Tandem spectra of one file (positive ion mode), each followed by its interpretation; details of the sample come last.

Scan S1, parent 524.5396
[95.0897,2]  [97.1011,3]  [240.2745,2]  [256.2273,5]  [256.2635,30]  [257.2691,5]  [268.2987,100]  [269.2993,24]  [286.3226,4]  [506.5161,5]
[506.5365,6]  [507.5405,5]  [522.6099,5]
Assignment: Ion C34H70NO2+, likely [M+H]+ of C34H69NO2; structure open. RT 604 s.
Chance of each structure for C34H69NO2 [M+H]+: N-[(2S,3R)-3-hydroxyoctadecan-2-yl]hexadecanamide, CCCCCCCCCCCCCCCC(=O)NC(C)C(O)CCCCCCCCCCCCCCC, p=11%; not listed, p=89%

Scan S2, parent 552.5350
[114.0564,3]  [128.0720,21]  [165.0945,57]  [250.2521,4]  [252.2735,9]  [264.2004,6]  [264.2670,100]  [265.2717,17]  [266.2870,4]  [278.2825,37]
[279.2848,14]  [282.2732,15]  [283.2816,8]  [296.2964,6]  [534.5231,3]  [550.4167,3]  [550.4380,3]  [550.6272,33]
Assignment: Ion C35H70NO3+, likely [M+H]+ of C35H69NO3; structure open. Class: Sphingolipids. RT 578 s.

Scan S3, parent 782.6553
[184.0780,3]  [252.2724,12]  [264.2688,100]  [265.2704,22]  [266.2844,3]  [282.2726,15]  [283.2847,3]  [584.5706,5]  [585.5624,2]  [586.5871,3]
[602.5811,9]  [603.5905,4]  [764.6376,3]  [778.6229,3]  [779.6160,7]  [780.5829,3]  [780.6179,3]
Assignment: Main product ions: 603.5905 C44H75+, 264.2688 C18H34N+. Ion C46H88NO8+, likely [M+H]+ of C46H87NO8; structure open. RT 575 s.

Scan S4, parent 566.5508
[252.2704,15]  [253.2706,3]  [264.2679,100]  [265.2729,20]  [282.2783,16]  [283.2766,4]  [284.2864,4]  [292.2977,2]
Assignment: Fragments are those of a ceramide. Mass fits Cer 18:1;O2/18:0, C36H71NO3, as [M+H]+. RT 594 s.

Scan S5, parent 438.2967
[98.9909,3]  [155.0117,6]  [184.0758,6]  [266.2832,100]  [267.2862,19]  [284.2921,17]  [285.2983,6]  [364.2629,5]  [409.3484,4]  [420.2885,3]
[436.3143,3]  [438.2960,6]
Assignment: Ion C21H45NO6P+, likely [M+H]+ of C21H44NO6P; structure open. Class: Glycerophospholipids. RT 363 s.

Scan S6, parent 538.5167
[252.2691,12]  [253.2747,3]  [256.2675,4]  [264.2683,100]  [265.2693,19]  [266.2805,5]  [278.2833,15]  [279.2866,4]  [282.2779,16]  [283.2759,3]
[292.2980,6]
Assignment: Head-group and chain ions give ceramide: Cer 18:1;O2/16:0, C34H67NO3, [M+H]+. RT 558 s.

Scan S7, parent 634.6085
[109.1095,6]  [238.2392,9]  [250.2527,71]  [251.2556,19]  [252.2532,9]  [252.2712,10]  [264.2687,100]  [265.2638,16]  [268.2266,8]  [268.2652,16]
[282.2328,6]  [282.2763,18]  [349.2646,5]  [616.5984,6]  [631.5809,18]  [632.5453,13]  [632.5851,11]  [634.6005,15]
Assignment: Fragment formulas: 268.2652 C17H34NO+, 264.2687 C18H34N+, 252.2712 C17H34N+, 250.2527 C17H32N+. ceramide; Cer 41:2;O2; C41H79NO3; [M+H]+. RT 660 s.

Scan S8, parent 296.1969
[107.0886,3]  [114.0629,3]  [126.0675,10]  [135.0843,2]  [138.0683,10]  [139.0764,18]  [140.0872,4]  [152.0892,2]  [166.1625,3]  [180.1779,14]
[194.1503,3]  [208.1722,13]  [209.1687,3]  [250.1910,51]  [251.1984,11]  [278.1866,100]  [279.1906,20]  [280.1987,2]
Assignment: Ion C15H26N3O3+, likely [M+H]+ of C15H25N3O3; structure open. RT 230 s.

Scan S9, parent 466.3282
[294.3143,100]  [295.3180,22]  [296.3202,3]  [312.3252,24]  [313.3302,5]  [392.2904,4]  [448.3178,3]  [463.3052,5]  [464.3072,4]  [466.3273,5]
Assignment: Peaks explained: 392.2904 C20H43NO4P+, 312.3252 C20H42NO+, 294.3143 C20H40N+. Ion C23H49NO6P+, likely [M+H]+ of C23H48NO6P; structure open. Class: Glycerophospholipids. RT 386 s.
Chance of each structure for C23H48NO6P [M+H]+: CCCCCCCCC=CCCCCCCCCNCCOP(=O)(O)OCC(O)CO (in silico), p=9%; not listed, p=91%

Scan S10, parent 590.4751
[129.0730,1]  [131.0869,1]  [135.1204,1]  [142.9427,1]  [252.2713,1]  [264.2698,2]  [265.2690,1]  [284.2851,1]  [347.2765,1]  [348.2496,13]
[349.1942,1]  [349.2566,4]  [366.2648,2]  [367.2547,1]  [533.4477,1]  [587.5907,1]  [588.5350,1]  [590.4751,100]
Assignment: Ion C34H65NNaO5+, likely [M+Na]+ of C34H65NO5; structure open. Class: Carboxylic acids and derivatives. RT 556 s.
Chance of each structure for C34H65NO5 [M+Na]+: CC(C)CCCCCCCCCCCC(=O)OC(CCCCCCCCCCCC(C)C)CC(=O)NCC(=O)O, p=49%; NAGly 15:0/17:0, CCCCCCCCCCCCCCC(=O)OC(CCCCCCCC)CCCCCCCC(=O)NCC(=O)O, p=16%; CCCCCCCCCCCCCCC(CC(=O)NCC(=O)O)OC(=O)CCCCCCCCCCCC(C)C, p=5%; not listed, p=30%

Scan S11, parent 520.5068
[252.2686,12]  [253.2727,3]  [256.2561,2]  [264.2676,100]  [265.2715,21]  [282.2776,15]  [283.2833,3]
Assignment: Fragments are those of a ceramide. Mass fits Cer 18:1;O2/16:0, C34H67NO3, as [M+H-H2O]+. RT 560 s.

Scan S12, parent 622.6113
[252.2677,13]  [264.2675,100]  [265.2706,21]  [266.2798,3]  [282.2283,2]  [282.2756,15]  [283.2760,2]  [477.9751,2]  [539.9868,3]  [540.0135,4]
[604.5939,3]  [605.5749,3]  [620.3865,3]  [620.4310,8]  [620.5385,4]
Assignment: Peaks explained: 264.2675 C18H34N+, 252.2677 C17H34N+. Cer 18:1;O2/22:0, C40H79NO3, [M+H]+; ceramide by its class-specific fragments. RT 691 s.

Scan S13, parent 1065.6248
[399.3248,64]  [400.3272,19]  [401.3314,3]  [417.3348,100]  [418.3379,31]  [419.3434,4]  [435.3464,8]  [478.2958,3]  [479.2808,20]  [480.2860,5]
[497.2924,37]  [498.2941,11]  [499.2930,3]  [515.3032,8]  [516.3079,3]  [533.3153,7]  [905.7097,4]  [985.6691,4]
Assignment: Composition C54H97O16S2+; not identified further. Class: Steroids and steroid derivatives. RT 284 s.
Chance of each structure for C27H48O8S [2M+H]+: 5b-Cyprinol sulfate, CC(CCCC(CO)COS(=O)(=O)O)C1CCC2C3C(O)CC4CC(O)CCC4(C)C3CC(O)C12C, p=24%; CC(CCCC(CO)COS(=O)(=O)O)C1CCC2C3C(O)CC4CC(O)CCC4(C)C3C(O)CC12C, p=7%; CC(CCCC(C)(O)COS(=O)(=O)O)C1CCC2C3C(O)CC4CC(O)CCC4(C)C3CC(O)C12C, p=3%; not listed, p=66%

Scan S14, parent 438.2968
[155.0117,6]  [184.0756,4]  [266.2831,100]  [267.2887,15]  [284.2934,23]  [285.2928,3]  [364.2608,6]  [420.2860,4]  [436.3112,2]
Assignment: C21H44NO6P, [M+H]+: LPE O-16:1 or an isomer (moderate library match). (ether lysophosphatidylethanolamine). RT 362 s.

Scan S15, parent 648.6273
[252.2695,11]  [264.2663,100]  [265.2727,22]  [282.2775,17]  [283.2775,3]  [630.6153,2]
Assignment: Main product ions: 282.2775 C18H36NO+, 264.2663 C18H34N+, 252.2695 C17H34N+. Head-group and chain ions give ceramide: Cer 18:1;O2/24:1, C42H81NO3, [M+H]+. RT 682 s.

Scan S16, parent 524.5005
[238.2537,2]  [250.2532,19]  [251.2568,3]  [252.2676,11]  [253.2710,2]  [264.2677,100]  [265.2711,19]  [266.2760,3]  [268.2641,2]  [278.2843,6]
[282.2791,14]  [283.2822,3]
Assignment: Head-group and chain ions give ceramide: Cer 18:1;O2/15:0, C33H65NO3, [M+H]+. RT 548 s.

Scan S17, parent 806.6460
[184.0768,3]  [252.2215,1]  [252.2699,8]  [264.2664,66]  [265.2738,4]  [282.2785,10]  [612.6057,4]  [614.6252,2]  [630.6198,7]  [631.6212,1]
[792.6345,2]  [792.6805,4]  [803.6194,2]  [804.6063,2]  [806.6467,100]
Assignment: Composition C48H88NO8+; not identified further. Class: Sphingolipids. RT 611 s.
Chance of each structure for C48H89NO9 [M+H-H2O]+: CCCCCCCCC=CCCCCCCCCCCCCCC(=O)NC(COC1OC(C(=O)O)C(O)C(O)C1O)C(O)C=CCCCCCCCCCCCCC (in silico), p=10%; not listed, p=90%

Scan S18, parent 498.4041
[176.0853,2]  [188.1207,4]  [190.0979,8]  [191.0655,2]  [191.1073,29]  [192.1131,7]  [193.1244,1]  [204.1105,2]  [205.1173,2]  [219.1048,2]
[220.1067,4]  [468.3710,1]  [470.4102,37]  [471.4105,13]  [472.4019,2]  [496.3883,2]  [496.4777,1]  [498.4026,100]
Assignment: No confident match or formula. RT 544 s.

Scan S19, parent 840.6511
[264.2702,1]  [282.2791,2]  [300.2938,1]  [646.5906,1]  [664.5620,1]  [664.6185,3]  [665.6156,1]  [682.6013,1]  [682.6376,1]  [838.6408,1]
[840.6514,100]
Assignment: [M+Na]+ of HexCer 40:0;O4, C46H91NO10. This ion alone may not settle the call. RT 586 s.

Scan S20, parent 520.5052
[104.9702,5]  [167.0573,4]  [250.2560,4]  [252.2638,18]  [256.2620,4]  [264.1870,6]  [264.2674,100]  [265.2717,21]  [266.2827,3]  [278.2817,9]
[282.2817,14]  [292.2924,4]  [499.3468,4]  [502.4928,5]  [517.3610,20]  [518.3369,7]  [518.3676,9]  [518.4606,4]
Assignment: Fragments are those of a ceramide. Mass fits Cer 18:1;O2/16:0, C34H67NO3, as [M+H-H2O]+. RT 558 s.

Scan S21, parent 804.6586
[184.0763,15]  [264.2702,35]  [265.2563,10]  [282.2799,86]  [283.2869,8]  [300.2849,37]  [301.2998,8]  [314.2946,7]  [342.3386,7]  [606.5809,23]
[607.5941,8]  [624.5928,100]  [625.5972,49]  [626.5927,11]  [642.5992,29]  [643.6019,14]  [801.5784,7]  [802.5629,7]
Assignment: Ion C45H90NO10+, likely [M+H]+ of C45H89NO10; structure open. RT 565 s.

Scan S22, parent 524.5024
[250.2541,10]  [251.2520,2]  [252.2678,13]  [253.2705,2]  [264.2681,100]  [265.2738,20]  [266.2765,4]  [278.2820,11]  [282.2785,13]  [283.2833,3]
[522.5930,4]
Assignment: Lipid: Cer 18:1;O2/15:0 (C33H65NO3, [M+H]+). RT 546 s.

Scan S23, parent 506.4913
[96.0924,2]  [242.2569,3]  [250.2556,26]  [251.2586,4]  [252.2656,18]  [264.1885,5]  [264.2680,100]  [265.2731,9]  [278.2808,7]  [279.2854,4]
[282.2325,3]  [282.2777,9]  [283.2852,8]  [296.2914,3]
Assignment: Fragment formulas: 282.2777 C18H36NO+, 264.2680 C18H34N+, 250.2556 C17H32N+. Cer 18:1;O2/15:0, C33H65NO3, [M+H-H2O]+; ceramide by its class-specific fragments. Double-bond positions are not determined. RT 549 s.

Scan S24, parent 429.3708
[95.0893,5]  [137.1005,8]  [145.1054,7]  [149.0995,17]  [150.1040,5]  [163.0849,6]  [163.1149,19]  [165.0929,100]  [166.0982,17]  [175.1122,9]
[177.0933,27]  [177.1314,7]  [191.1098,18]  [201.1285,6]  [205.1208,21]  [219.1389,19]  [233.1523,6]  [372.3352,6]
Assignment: Main product ions: 219.1389 C14H19O2+, 205.1208 C13H17O2+, 175.1122 C12H15O+, 165.0929 C10H13O2+. Composition C29H49O2+; not identified further. Class: Prenol lipids. RT 529 s.
Chance of each structure for C29H48O2 [M+H]+: Cc1c(C)c2c(c(C)c1O)C=CC(C)(CCCC(C)CCCC(C)CCCC(C)C)O2, p=27%; C=C(C)C(CCC(C)CCCC(C)C)CCC1(C)CCc2c(C)c(O)c(C)c(C)c2O1, p=4%; not listed, p=69%

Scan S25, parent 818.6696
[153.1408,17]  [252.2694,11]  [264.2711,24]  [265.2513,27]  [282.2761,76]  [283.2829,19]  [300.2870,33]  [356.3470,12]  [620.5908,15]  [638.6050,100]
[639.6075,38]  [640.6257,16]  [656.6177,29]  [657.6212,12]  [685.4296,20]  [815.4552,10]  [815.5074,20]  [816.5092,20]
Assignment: Ion C46H92NO10+, likely [M+H]+ of C46H91NO10; structure open. Class: Sphingolipids. RT 588 s.

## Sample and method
Source given for the study: animalia
MS platform: maXis
Preparation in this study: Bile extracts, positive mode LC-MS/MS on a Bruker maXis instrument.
Material: bile
Method: positive mode LC-MS/MS, maXis
Dataset: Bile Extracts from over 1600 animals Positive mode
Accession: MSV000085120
